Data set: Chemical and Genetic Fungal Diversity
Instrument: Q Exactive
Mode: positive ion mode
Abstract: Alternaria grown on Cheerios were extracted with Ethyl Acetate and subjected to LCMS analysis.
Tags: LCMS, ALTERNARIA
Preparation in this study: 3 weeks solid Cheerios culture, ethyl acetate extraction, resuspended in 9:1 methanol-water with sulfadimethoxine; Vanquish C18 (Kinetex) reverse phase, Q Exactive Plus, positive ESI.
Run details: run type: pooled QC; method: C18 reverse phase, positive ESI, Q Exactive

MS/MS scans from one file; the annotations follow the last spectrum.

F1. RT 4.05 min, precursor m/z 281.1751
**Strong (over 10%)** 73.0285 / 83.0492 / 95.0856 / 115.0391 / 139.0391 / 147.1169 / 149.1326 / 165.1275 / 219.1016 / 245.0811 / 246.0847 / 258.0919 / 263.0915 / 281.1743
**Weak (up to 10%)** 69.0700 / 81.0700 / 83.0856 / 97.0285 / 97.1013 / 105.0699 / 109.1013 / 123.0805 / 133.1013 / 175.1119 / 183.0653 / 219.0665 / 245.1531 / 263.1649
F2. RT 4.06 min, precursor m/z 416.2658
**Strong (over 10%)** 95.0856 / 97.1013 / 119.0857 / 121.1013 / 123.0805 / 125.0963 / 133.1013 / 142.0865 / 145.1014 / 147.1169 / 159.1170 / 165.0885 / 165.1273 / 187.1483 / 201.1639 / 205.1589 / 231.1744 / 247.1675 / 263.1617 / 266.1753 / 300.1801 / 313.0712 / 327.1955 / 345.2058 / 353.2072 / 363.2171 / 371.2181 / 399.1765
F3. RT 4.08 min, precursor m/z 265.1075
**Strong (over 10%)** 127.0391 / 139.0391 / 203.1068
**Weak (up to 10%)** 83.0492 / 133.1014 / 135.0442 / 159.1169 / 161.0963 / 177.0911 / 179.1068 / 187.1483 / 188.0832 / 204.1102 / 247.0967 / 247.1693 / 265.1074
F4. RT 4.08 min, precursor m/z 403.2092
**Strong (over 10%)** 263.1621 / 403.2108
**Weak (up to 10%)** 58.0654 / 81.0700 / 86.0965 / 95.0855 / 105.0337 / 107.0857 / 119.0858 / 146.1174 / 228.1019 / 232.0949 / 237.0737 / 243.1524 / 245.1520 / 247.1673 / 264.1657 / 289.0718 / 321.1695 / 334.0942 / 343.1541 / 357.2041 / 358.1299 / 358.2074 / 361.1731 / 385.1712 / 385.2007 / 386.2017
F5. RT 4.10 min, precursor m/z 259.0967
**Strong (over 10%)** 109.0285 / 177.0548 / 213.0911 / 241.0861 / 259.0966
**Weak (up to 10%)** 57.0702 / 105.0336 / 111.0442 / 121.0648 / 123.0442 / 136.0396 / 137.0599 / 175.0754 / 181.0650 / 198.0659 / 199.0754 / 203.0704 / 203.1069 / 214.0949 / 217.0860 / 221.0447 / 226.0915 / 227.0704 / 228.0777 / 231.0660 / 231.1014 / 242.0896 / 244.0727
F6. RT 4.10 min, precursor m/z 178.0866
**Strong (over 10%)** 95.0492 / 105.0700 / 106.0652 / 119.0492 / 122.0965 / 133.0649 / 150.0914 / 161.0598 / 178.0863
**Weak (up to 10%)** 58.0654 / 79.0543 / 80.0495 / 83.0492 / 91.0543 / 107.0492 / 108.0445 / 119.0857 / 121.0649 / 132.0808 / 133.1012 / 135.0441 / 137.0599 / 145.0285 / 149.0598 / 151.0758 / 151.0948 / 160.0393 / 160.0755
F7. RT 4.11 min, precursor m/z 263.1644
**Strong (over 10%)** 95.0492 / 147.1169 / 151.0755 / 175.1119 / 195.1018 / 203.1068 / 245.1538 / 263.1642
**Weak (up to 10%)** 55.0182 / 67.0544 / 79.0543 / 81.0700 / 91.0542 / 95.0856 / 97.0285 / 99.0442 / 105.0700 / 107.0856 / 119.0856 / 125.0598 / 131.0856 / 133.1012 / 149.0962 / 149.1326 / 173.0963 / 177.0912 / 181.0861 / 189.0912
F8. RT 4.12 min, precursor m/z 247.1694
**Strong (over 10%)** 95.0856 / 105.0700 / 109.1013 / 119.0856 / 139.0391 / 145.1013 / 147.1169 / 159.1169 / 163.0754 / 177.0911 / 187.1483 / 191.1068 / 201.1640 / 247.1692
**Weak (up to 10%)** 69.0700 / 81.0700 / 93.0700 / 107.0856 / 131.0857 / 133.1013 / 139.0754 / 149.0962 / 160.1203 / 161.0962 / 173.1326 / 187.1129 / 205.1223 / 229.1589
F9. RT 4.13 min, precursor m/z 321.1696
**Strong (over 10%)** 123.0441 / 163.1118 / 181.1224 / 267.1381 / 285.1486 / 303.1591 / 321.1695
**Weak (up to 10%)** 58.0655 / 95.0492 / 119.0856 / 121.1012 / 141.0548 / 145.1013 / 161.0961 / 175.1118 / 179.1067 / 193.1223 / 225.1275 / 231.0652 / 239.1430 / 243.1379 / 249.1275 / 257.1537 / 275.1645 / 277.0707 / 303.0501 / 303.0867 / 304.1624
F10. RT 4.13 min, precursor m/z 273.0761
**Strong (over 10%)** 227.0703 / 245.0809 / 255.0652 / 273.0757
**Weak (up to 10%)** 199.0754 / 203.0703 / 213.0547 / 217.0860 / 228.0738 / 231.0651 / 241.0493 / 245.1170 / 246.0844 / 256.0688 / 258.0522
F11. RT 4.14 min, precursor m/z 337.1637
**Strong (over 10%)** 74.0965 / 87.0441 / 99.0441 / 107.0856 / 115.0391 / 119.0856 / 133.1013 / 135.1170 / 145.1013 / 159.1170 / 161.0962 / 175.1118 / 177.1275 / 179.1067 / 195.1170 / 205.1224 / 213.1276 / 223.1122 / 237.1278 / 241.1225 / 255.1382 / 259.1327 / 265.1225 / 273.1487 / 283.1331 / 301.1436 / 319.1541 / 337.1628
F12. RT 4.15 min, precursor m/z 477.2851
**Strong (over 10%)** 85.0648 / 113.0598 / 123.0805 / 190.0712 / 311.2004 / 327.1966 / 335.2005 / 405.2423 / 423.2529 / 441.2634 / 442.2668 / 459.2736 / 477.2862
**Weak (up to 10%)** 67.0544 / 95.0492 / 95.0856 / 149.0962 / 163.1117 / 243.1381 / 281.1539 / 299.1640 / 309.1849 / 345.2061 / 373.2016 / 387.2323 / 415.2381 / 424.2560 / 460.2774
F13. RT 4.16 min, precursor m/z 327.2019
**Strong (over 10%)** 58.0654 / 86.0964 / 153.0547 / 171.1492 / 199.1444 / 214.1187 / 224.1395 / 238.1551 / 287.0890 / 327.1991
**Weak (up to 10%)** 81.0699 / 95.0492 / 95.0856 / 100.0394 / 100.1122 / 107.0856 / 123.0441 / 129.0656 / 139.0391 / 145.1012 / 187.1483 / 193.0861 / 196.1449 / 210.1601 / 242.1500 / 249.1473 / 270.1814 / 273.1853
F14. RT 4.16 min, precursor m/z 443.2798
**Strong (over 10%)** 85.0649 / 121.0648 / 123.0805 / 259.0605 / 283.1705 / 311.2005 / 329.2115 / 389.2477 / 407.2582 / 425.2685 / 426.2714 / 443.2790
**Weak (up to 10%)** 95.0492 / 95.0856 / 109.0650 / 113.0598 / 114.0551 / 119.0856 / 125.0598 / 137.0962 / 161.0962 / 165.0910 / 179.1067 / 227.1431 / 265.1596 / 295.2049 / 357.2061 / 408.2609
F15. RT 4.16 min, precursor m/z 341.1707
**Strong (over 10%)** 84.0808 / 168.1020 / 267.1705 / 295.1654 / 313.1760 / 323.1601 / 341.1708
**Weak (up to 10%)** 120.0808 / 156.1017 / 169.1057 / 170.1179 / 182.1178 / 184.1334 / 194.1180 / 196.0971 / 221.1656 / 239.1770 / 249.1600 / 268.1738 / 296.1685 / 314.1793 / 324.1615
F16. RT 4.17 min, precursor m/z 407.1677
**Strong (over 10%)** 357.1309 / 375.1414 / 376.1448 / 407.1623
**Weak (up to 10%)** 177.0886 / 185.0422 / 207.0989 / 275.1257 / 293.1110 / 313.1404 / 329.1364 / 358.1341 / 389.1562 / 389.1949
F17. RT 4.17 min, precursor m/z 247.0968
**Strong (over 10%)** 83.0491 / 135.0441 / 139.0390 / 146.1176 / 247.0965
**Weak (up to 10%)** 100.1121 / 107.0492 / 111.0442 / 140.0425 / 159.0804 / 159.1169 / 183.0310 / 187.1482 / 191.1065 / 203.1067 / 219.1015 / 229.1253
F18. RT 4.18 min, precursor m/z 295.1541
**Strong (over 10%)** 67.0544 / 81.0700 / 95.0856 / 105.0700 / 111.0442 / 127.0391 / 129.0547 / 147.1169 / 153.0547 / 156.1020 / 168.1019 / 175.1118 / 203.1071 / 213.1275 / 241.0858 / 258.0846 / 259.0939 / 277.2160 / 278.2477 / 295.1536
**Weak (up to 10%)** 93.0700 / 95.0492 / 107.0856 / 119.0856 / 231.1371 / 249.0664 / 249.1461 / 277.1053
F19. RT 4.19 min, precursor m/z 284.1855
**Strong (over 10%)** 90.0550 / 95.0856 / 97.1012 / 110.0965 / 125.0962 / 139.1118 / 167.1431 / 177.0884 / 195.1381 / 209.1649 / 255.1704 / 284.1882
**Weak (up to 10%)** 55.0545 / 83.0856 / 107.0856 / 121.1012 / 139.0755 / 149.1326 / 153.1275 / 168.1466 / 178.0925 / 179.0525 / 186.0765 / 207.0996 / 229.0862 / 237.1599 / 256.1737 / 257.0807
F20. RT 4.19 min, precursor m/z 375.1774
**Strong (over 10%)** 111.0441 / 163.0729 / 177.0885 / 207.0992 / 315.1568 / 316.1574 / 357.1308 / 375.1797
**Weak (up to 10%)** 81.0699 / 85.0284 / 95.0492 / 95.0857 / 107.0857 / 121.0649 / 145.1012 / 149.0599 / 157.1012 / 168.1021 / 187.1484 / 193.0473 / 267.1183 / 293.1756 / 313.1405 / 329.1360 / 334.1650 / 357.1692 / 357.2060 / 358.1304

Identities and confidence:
F1 (281.1751): Peaks explained: 139.0391 C7H7O3+, 115.0391 C5H7O3+, 83.0492 C5H7O+, 73.0285 C3H5O2+. Composition C16H25O4+; not identified further. (p = 1.00)
F2 (416.2658): Composition C21H38NO7+; not identified further.
F3 (265.1075): Composition C14H17O5+; not identified further. (p = 0.98)
F4 (403.2092): Peaks explained: 357.2041 C20H30NaO4+, 263.1621 C14H24NaO3+, 247.1673 C14H24NaO2+. Ion C21H32NaO6+, likely [M+Na]+ of C21H32O6; structure open. (p = 0.93)
F5 (259.0967): Composition C15H15O4+; not identified further.
F6 (178.0866): Composition C10H12NO2+; not identified further. May be an in-source fragment.
F7 (263.1644): Composition C16H23O3+; not identified further.
F8 (247.1694): Main product ions: 201.1640 C15H21+, 187.1483 C14H19+, 159.1169 C12H15+, 145.1013 C11H13+. Composition C16H23O2+; not identified further. (p = 1.00)
F9 (321.1696): Ion C18H25O5+, likely [M+H]+ of C18H24O5; structure open.
Candidates for C18H24O5 [M+H]+, with the chance of each: CC12CCC3C(CCC4(O)C(O)C(=O)C=CC34O)C1CCC2=O, p=4%; Tricycloalternarene L, CC(CCC(=O)O)C1=CCC2(C)OC3=C(CC12)C(=O)CCC3O, p=3%; Tricycloalternarene a, CC(CCC(=O)O)C1=CCC2(C)OC3=C(CC12)C(=O)C(O)CC3, p=3%; other, p=90%
F10 (273.0761): Composition C15H13O5+; not identified further.
F11 (337.1637): Fragments: 301.1436 C18H21O4+, 177.1275 C12H17O+, 161.0962 C11H13O+, 87.0441 C4H7O2+. Ion C18H25O6+, likely [M+H]+ of C18H24O6; structure open. (p = 0.75).
Candidates for C18H24O6 [M+H]+, with the chance of each: Dihydrotetrodecamycin, CC1OC(=O)C2=C1OC1C(O)C3(O)CCCCC3C(C)(C2=O)C1C, p=5%; CC(CCC(=O)O)C1=CCC2(C)OC3=C(CC12)C(=O)C(O)CC3O (in silico), p=3%; other, p=92%
F12 (477.2851): Composition C27H41O7+; not identified further.
F13 (327.2019): Main product ions: 238.1551 C12H20N3O2+, 214.1187 C9H16N3O3+, 199.1444 C10H19N2O2+, 171.1492 C9H19N2O+, 153.0547 C8H9O3+, 58.0654 C3H8N+. Ion C15H27N4O4+, likely [M+H]+ of C15H26N4O4; structure open. Class: Carboxylic acids and derivatives. (p = 0.95)
F14 (443.2798): Main product ions: 425.2685 C27H37O4+, 407.2582 C27H35O3+, 311.2005 C21H27O2+, 259.0605 C14H11O5+, 123.0805 C8H11O+, 121.0648 C8H9O+. Composition C27H39O5+; not identified further. (p = 1.00)
F15 (341.1707): Ion C16H25N2O6+, likely [M+H]+ of C16H24N2O6; structure open. (p = 0.87)
F16 (407.1677): Assigned ions: 389.1562 C19H26NaO7+, 375.1414 C18H24NaO7+. Ion C19H28NaO8+, likely [M+Na]+ of C19H28O8; structure open. (p = 0.98)
F17 (247.0968): Composition C14H15O4+; not identified further.
Candidates, with the chance of each: COc1cc(-c2c(C)cccc2O)oc(=O)c1C as [M+H]+ (in silico), p=7%; Infectopyrone, COc1cc(C(C)=CC(C)=CC(=O)O)oc(=O)c1C as [M+H-H2O]+, p=6%; COc1cc(=O)oc(C=CC=CC=CC=O)c1C as [M+H]+ (in silico), p=3%; other, p=84%
F18 (295.1541): Ion C16H23O5+, likely [M+H]+ of C16H22O5; structure open.
F19 (284.1855): Composition C15H26NO4+; not identified further. Class: Carboxylic acids and derivatives.
F20 (375.1774): Ion C19H28NaO6+, likely [M+Na]+ of C19H28O6; structure open.
Candidates for C19H28O6 [M+Na]+, with the chance of each: CC(=O)OCC12OC3C=C(C)C(O)CC3(C)C1(C)CCC2OC(C)=O, p=8%; C=CC(C)C(=O)C=C(CCC(=C)COC(C)=O)C(C)(O)COC(C)=O, p=3%; other, p=89%
